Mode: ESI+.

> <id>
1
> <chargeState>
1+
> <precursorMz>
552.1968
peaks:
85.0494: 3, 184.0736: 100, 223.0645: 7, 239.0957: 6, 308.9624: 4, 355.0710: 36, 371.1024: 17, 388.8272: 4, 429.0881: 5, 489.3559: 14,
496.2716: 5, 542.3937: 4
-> No annotation. RT 28.3 min.

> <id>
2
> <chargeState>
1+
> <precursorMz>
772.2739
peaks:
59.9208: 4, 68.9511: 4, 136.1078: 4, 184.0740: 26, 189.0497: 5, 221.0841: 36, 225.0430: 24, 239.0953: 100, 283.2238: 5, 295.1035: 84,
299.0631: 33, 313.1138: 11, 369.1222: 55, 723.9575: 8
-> Not annotated. RT 27.5 min.

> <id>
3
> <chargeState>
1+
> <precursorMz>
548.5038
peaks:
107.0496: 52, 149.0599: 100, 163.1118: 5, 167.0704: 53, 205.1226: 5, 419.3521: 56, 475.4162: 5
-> Irganox 1076, CCCCCCCCCCCCCCCCCCOC(=O)CCc1cc(C(C)(C)C)c(O)c(C(C)(C)C)c1 or a close isomer (C35H62O3, [M+NH4]+). Likely class: Fatty Acyls. RT 23.1 min.
Candidates for C35H62O3 [M+NH4]+, with the chance of each: Irganox 1076, CCCCCCCCCCCCCCCCCCOC(=O)CCc1cc(C(C)(C)C)c(O)c(C(C)(C)C)c1, p=0.40 | not listed, p=0.60

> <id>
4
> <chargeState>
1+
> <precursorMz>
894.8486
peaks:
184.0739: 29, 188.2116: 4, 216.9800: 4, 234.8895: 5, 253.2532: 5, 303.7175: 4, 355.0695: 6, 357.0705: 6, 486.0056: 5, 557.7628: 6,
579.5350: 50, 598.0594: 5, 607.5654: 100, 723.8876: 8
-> triacylglycerol; TG 53:0; C56H108O6; [M+NH4]+. Sum composition; the individual chains are not resolved. RT 24.5 min.

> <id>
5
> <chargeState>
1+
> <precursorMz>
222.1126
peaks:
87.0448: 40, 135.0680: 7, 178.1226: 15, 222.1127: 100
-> C12H16NO3+; most likely C12H15NO3 as [M+H]+. No structure assigned. RT 28.5 min.

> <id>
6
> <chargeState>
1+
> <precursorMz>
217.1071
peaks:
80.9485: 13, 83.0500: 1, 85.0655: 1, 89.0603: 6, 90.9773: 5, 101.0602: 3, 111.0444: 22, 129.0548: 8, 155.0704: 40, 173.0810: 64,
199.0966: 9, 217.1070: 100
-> C10H17O5+; most likely C10H16O5 as [M+H]+. No structure assigned. RT 28.2 min.
Candidates, with the chance of each: Lactone G (AA-DEG), O=C1CCCCC(=O)OCCOCCO1 as [M+H]+, p=0.29 | bis(2-hydroxyethyl) hexanedioate, O=C(CCCCC(=O)OCCO)OCCO as [M+H-H2O]+, p=0.05 | not listed, p=0.66

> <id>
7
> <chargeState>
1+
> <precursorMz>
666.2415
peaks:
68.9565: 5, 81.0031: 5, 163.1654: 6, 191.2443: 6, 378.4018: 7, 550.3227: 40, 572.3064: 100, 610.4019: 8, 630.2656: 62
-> No confident match or formula. RT 27.3 min.

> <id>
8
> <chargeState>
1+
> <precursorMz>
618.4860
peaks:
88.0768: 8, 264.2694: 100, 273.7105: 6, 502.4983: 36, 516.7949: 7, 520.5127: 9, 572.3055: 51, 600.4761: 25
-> Not annotated. RT 26.1 min.

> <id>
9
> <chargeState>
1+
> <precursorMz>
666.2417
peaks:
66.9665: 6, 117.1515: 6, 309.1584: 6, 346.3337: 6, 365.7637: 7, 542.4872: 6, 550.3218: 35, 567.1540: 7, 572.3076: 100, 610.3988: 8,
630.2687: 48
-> No annotation. RT 27.0 min.

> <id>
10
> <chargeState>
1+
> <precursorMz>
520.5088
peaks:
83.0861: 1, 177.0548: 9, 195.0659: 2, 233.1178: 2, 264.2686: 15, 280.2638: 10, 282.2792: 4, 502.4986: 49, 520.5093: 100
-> Level 3: Cer 18:1;O2/16:0 | C34H67NO3 | [M+H-H2O]+. RT 26.5 min.

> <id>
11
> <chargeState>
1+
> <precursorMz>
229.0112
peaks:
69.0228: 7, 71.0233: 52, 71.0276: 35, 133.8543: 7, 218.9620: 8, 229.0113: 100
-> Not annotated. RT 23.4 min.

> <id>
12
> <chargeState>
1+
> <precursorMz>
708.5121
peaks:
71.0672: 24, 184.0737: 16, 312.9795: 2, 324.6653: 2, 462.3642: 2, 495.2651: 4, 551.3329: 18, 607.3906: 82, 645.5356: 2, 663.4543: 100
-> No confident match or formula. RT 27.2 min.

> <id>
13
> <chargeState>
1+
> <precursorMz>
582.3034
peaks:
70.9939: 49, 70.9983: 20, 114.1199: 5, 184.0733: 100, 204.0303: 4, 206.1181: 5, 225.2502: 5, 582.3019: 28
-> No confident match or formula. RT 27.6 min.

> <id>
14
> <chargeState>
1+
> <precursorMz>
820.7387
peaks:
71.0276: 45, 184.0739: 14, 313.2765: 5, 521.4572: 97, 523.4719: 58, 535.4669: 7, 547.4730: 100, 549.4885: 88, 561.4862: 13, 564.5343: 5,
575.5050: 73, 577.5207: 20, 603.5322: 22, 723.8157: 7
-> Level 3: TG 48:2 | C51H94O6 | [M+NH4]+. RT 22.6 min.

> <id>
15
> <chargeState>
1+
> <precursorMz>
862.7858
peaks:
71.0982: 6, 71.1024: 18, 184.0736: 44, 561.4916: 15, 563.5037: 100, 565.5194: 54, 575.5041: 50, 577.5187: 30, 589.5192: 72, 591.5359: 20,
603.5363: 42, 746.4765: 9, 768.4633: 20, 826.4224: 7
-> [M+NH4]+ of TG 51:2, C54H100O6 (rule-based lipid annotation). Only the total of carbons and double bonds is known. RT 23.2 min.

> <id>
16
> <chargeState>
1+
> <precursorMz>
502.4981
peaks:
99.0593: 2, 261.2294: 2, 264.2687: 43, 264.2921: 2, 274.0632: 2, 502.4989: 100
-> Ion formula C34H64NO+; adduct and structure open. This ion alone may not settle the call. RT 24.1 min.

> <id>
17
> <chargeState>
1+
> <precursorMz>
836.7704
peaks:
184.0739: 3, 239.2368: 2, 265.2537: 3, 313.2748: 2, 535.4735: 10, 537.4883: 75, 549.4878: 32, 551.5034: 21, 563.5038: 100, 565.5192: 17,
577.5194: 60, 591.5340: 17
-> Level 3: TG 49:1 | C52H98O6 | [M+NH4]+. Sum composition; the individual chains are not resolved. RT 23.1 min.

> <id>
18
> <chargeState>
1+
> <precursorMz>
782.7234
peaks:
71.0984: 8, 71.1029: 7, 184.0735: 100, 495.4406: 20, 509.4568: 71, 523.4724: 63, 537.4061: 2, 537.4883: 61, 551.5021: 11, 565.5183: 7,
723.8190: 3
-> triacylglycerol; TG 45:0; C48H92O6; [M+NH4]+. Sum composition; the individual chains are not resolved. RT 22.6 min.

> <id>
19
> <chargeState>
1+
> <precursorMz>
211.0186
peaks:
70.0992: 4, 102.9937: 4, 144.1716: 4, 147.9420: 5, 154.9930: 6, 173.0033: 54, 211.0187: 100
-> Best formula C5H5ClF2N4O as [M+H]+; not identified further. RT 22.8 min.

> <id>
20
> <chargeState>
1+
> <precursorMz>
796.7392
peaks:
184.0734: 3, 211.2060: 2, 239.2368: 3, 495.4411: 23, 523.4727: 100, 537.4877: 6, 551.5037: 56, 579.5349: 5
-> triacylglycerol; TG 46:0; C49H94O6; [M+NH4]+. Sum composition; the individual chains are not resolved. RT 22.9 min.

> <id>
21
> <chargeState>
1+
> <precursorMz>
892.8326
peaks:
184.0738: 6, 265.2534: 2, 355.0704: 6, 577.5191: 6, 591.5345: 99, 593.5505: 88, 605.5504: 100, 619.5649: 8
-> triacylglycerol; TG 53:1; C56H106O6; [M+NH4]+. Only the total of carbons and double bonds is known. RT 23.8 min.

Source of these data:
MS platform: Q Exactive
This injection: material: lipid standard mix; method: reverse phase LC, Q Exactive, positive mode; run type: standard
Data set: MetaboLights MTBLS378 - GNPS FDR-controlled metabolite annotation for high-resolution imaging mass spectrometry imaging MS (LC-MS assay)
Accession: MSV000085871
